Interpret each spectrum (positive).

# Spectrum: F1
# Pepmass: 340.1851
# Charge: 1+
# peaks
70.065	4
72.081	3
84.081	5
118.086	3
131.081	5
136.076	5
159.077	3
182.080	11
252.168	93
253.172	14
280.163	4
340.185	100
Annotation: Unknown. Retention time: 0.6 min.

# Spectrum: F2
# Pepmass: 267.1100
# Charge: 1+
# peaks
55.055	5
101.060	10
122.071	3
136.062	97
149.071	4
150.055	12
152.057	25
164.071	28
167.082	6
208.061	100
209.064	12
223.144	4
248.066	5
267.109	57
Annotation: Not annotated. Retention time: 0.4 min.

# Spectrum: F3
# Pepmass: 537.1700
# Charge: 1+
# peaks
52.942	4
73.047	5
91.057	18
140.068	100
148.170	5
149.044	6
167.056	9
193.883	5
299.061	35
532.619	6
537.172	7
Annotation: Not annotated. Retention time: 1.1 min.

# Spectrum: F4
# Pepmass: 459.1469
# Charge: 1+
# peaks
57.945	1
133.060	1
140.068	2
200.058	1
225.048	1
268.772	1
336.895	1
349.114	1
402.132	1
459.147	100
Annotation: Not annotated. Retention time: 1.2 min.

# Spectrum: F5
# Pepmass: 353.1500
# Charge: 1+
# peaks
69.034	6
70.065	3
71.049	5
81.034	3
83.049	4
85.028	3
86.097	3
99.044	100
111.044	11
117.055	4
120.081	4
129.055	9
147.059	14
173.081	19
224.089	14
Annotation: Unassigned. Retention time: 1.0 min.

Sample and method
Sample origin: Rattus norvegicus
Mass spectrometer: Q Exactive
Preparation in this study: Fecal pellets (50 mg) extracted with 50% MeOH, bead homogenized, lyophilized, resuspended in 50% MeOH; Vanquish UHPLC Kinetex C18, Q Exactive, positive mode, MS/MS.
Sample metadata: material: feces
Dataset: ONR RatStudy
